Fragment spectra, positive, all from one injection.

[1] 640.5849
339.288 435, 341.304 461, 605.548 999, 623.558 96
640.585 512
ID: Level 3: DG 18:0_18:1 | C39H74O5 | [M+NH4]+. RT = 8.4 min.
Fragment ions: m/z 640.585 C39H78NO5+ (precursor); m/z 623.558 C39H75O5+ (loss of NH3); m/z 605.548 C39H73O4+ (loss of H2O + NH3); m/z 341.304 C21H41O3+; m/z 339.288 C21H39O3+

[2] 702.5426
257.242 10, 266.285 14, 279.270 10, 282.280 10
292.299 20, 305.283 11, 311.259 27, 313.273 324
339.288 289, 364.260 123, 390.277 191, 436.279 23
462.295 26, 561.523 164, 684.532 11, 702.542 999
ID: Ion C39H77NO7P+, likely [M+H]+ of C39H76NO7P; structure open. Likely class: Glycerophospholipids. RT = 7.1 min.
Fragment ions: m/z 702.542 C39H77NO7P+ (precursor); m/z 561.523 C37H69O3+ (loss of C2H8NO4P); m/z 462.295 C23H45NO6P+; m/z 436.279 C21H43NO6P+; m/z 390.277 C20H41NO4P+; m/z 364.260 C18H39NO4P+; m/z 339.288 C21H39O3+; m/z 313.273 C19H37O3+; m/z 311.259 C19H35O3+; m/z 292.299 C20H38N+; m/z 266.285 C18H36N+

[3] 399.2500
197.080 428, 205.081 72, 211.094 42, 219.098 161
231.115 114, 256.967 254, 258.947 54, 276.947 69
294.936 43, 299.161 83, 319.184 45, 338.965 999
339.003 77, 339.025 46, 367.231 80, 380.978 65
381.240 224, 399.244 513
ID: No confident match or formula. RT = 9.4 min

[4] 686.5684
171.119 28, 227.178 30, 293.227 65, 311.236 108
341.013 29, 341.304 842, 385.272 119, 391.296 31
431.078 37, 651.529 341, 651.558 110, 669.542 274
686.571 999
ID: Lipid: DG 18:0_22:6 (C43H72O5, [M+NH4]+). RT = 8.0 min.
Fragment ions: m/z 686.571 C43H76NO5+ (precursor); m/z 669.542 C43H73O5+ (loss of NH3); m/z 651.558 C43H73NO3+•; m/z 385.272 C25H37O3+; m/z 341.304 C21H41O3+; m/z 311.236 C22H31O+; m/z 293.227 C22H29+

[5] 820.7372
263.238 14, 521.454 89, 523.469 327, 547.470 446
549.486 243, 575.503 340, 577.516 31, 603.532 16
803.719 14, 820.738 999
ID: Lipid: TG 48:2 (C51H94O6, [M+NH4]+). RT = 10.1 min.
Fragment ions: m/z 820.738 C51H98NO6+ (precursor); m/z 577.516 C37H69O4+; m/z 575.503 C37H67O4+; m/z 549.486 C35H65O4+; m/z 547.470 C35H63O4+; m/z 523.469 C33H63O4+; m/z 521.454 C33H61O4+

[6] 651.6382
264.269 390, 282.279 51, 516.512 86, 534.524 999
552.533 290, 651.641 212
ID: Lipid Cer 41:2;O2 (C41H79NO3, [M+NH4]+); chains and positions are not fixed. RT = 7.1 min.
Fragment ions: m/z 651.641 C41H83N2O3+ (precursor); m/z 552.533 C35H70NO3+ (loss of C6H13N); m/z 534.524 C35H68NO2+ (loss of C6H15NO); m/z 282.279 C18H36NO+; m/z 264.269 C18H34N+

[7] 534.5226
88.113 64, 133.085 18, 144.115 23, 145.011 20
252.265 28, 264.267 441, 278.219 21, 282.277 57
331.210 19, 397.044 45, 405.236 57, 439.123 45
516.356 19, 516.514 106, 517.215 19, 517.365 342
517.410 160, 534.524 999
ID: Fragments are those of a ceramide. Mass fits Cer 18:1;O2/17:0, C35H69NO3, as [M+H-H2O]+. RT = 8.5 min.
Fragment ions: m/z 534.524 C35H68NO2+ (precursor); m/z 516.514 C35H66NO+ (loss of H2O); m/z 282.277 C18H36NO+; m/z 264.267 C18H34N+; m/z 88.113 C5H14N+

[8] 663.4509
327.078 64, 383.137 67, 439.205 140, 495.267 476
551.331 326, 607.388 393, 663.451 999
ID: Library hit: Tris(2,4-di-tert-butylphenyl)phosphate; C42H63O4P; [M+H]+; CC(C)(C)c1ccc(OP(=O)(Oc2ccc(C(C)(C)C)cc2C(C)(C)C)Oc2ccc(C(C)(C)C)cc2C(C)(C)C)c(C(C)(C)C)c1. RT = 7.7 min.
Fragment ions: m/z 663.451 C42H64O4P+ (precursor); m/z 607.388 C38H56O4P+ (loss of C4H8); m/z 495.267 C30H40O4P+ (loss of C12H24)

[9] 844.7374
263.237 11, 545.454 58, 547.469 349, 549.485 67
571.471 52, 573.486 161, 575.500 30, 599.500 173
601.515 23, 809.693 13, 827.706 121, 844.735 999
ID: Lipid: TG 50:4 (C53H94O6, [M+NH4]+). RT = 9.9 min.
Fragment ions: m/z 844.735 C53H98NO6+ (precursor); m/z 827.706 C53H95O6+ (loss of NH3); m/z 601.515 C39H69O4+; m/z 599.500 C39H67O4+; m/z 575.500 C37H67O4+; m/z 573.486 C37H65O4+; m/z 571.471 C37H63O4+; m/z 549.485 C35H65O4+; m/z 547.469 C35H63O4+; m/z 545.454 C35H61O4+

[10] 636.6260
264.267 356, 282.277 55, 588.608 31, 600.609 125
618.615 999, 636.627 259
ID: Fragments are those of a ceramide. Mass fits Cer 18:1;O2/23:0, C41H81NO3, as [M+H]+. RT = 8.7 min.
Fragment ions: m/z 636.627 C41H82NO3+ (precursor); m/z 618.615 C41H80NO2+ (loss of H2O); m/z 600.609 C41H78NO+ (loss of 2 H2O); m/z 282.277 C18H36NO+; m/z 264.267 C18H34N+

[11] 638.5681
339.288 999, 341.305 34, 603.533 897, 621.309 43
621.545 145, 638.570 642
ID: Fragments are those of a diacylglycerol. Mass fits DG 18:1_18:1, C39H72O5, as [M+NH4]+. RT = 8.0 min.
Fragment ions: m/z 638.570 C39H76NO5+ (precursor); m/z 621.545 C39H73O5+ (loss of NH3); m/z 603.533 C39H71O4+ (loss of H2O + NH3); m/z 339.288 C21H39O3+

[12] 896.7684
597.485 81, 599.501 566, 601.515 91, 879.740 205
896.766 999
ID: [M+NH4]+ of TG 54:6, C57H98O6 (rule-based lipid annotation). RT = 10.0 min.
Fragment ions: m/z 896.766 C57H102NO6+ (precursor); m/z 879.740 C57H99O6+ (loss of NH3); m/z 601.515 C39H69O4+; m/z 599.501 C39H67O4+; m/z 597.485 C39H65O4+

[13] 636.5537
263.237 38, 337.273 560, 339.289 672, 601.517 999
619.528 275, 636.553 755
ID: [M+NH4]+ of DG 18:1_18:2, C39H70O5 (rule-based lipid annotation). RT = 7.6 min.
Fragment ions: m/z 636.553 C39H74NO5+ (precursor); m/z 619.528 C39H71O5+ (loss of NH3); m/z 601.517 C39H69O4+ (loss of H2O + NH3); m/z 339.289 C21H39O3+; m/z 337.273 C21H37O3+

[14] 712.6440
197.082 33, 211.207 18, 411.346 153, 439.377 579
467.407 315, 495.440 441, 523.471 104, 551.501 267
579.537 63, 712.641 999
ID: Lipid: TG 40:0 (C43H82O6, [M+NH4]+). Only the total of carbons and double bonds is known. RT = 9.5 min.
Fragment ions: m/z 712.641 C43H86NO6+ (precursor); m/z 579.537 C40H69NO+•; m/z 551.501 C35H67O4+ (loss of C8H19NO2); m/z 523.471 C33H63O4+ (loss of C10H23NO2); m/z 495.440 C31H59O4+; m/z 467.407 C29H55O4+; m/z 439.377 C27H51O4+; m/z 411.346 C25H47O4+

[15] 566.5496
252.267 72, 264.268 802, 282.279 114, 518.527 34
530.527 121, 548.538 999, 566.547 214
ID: Fragments are those of a ceramide. Mass fits Cer 18:1;O2/18:0, C36H71NO3, as [M+H]+. RT = 7.4 min.
Fragment ions: m/z 566.547 C36H72NO3+ (precursor); m/z 548.538 C36H70NO2+ (loss of H2O); m/z 530.527 C36H68NO+ (loss of 2 H2O); m/z 282.279 C18H36NO+; m/z 264.268 C18H34N+; m/z 252.267 C17H34N+

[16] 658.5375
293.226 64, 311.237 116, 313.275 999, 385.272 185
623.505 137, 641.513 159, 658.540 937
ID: Head-group and chain ions give diacylglycerol: DG 16:0_22:6, C41H68O5, [M+NH4]+. RT = 7.4 min.
Fragment ions: m/z 658.540 C41H72NO5+ (precursor); m/z 641.513 C41H69O5+ (loss of NH3); m/z 623.505 C41H67O4+ (loss of H2O + NH3); m/z 385.272 C25H37O3+; m/z 313.275 C19H37O3+; m/z 311.237 C22H31O+; m/z 293.226 C22H29+

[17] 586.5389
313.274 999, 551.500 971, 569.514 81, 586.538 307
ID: DG 16:0_16:0, C35H68O5, [M+NH4]+; diacylglycerol by its class-specific fragments. RT = 7.8 min.
Fragment ions: m/z 586.538 C35H72NO5+ (precursor); m/z 569.514 C35H69O5+ (loss of NH3); m/z 551.500 C35H67O4+ (loss of H2O + NH3); m/z 313.274 C19H37O3+

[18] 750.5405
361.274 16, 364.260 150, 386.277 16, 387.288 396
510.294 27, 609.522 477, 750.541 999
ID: Ion C43H77NO7P+, likely [M+H]+ of C43H76NO7P; structure open. Likely class: Glycerophospholipids. RT = 6.7 min.
Fragment ions: m/z 750.541 C43H77NO7P+ (precursor); m/z 609.522 C41H69O3+ (loss of C2H8NO4P); m/z 510.294 C27H45NO6P+; m/z 387.288 C25H39O3+; m/z 364.260 C18H39NO4P+

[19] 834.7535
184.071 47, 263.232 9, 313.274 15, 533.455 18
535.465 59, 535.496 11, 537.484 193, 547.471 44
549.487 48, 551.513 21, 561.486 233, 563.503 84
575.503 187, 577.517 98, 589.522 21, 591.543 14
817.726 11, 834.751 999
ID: [M+NH4]+ of TG 49:2, C52H96O6 (rule-based lipid annotation). RT = 10.3 min.
Fragment ions: m/z 834.751 C52H100NO6+ (precursor); m/z 817.726 C52H97O6+ (loss of NH3); m/z 577.517 C37H69O4+; m/z 575.503 C37H67O4+; m/z 563.503 C36H67O4+; m/z 561.486 C36H65O4+; m/z 549.487 C35H65O4+; m/z 547.471 C35H63O4+; m/z 537.484 C34H65O4+; m/z 533.455 C34H61O4+; m/z 313.274 C19H37O3+

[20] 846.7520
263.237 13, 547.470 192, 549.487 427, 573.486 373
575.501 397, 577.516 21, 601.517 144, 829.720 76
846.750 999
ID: triacylglycerol; TG 50:3; C53H96O6; [M+NH4]+. RT = 10.2 min.
Fragment ions: m/z 846.750 C53H100NO6+ (precursor); m/z 601.517 C39H69O4+; m/z 577.516 C37H69O4+; m/z 575.501 C37H67O4+; m/z 573.486 C37H65O4+; m/z 549.487 C35H65O4+; m/z 547.470 C35H63O4+

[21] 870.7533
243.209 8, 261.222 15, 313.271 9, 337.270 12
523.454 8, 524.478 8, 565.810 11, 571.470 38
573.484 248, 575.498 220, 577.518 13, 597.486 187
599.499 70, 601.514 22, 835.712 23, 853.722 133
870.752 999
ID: Lipid: TG 52:5 (C55H96O6, [M+NH4]+). Only the total of carbons and double bonds is known. RT = 10.0 min.
Fragment ions: m/z 870.752 C55H100NO6+ (precursor); m/z 853.722 C55H97O6+ (loss of NH3); m/z 835.712 C55H95O5+ (loss of H2O + NH3); m/z 599.499 C39H67O4+; m/z 597.486 C39H65O4+; m/z 577.518 C37H69O4+; m/z 573.484 C37H65O4+; m/z 571.470 C37H63O4+; m/z 261.222 C18H29O+

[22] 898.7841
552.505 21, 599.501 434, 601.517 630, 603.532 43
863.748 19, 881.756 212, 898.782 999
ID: [M+NH4]+ of TG 54:5, C57H100O6 (rule-based lipid annotation). RT = 10.2 min.
Fragment ions: m/z 898.782 C57H104NO6+ (precursor); m/z 881.756 C57H101O6+ (loss of NH3); m/z 603.532 C39H71O4+; m/z 601.517 C39H69O4+; m/z 599.501 C39H67O4+

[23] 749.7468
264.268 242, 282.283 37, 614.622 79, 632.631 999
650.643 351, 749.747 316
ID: Lipid Cer 48:2;O2 (C48H93NO3, [M+NH4]+); chains and positions are not fixed. RT = 8.9 min.
Fragment ions: m/z 749.747 C48H97N2O3+ (precursor); m/z 650.643 C42H84NO3+ (loss of C6H13N); m/z 632.631 C42H82NO2+ (loss of C6H15NO); m/z 264.268 C18H34N+

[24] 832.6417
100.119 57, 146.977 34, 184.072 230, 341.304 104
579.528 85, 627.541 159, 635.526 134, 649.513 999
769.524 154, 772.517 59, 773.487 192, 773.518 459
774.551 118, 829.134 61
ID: No confident match or formula. RT = 7.7 min

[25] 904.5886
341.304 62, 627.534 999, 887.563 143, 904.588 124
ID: Ion C47H87NO13P+, likely [M+NH4]+ of C47H83O13P; structure open. Likely class: Glycerophospholipids. RT = 5.7 min.
Fragment ions: m/z 904.588 C47H87NO13P+ (precursor); m/z 887.563 C47H84O13P+ (loss of NH3); m/z 627.534 C41H71O4+; m/z 341.304 C21H41O3+

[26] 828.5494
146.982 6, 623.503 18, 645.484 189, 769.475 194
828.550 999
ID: Ion C46H80NNaO8P+, likely [M+Na]+ of C46H80NO8P; structure open. Likely class: Glycerophospholipids. RT = 6.1 min.
Fragment ions: m/z 828.550 C46H80NNaO8P+ (precursor); m/z 769.475 C43H71NaO8P+ (loss of C3H9N); m/z 623.503 C41H67O4+

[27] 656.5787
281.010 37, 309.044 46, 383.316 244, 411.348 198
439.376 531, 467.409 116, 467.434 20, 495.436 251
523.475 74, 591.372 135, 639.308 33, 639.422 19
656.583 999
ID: Level 3: TG 36:0 | C39H74O6 | [M+NH4]+. RT = 8.7 min.
Fragment ions: m/z 656.583 C39H78NO6+ (precursor); m/z 523.475 C36H61NO+•; m/z 467.409 C29H55O4+ (loss of C10H23NO2); m/z 439.376 C27H51O4+; m/z 411.348 C25H47O4+; m/z 383.316 C23H43O4+

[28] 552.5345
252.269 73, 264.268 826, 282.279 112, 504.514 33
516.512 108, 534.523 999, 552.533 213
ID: Level 3: Cer 18:1;O2/17:0 | C35H69NO3 | [M+H]+. RT = 7.0 min.
Fragment ions: m/z 552.533 C35H70NO3+ (precursor); m/z 534.523 C35H68NO2+ (loss of H2O); m/z 516.512 C35H66NO+ (loss of 2 H2O); m/z 282.279 C18H36NO+; m/z 264.268 C18H34N+; m/z 252.269 C17H34N+

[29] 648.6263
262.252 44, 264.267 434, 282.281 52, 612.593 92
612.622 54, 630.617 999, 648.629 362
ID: Head-group and chain ions give ceramide: Cer 18:1;O2/24:1, C42H81NO3, [M+H]+. Double-bond positions are not determined. RT = 8.4 min.
Fragment ions: m/z 648.629 C42H82NO3+ (precursor); m/z 630.617 C42H80NO2+ (loss of H2O); m/z 264.267 C18H34N+; m/z 262.252 C18H32N+

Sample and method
Organism: Rattus norvegicus
Run details: strain: high capacity runner (HCR); material: isolated skeletal muscle mitochondria (gastrocnemius); treatment: rest (no exercise); method: positive mode
Study: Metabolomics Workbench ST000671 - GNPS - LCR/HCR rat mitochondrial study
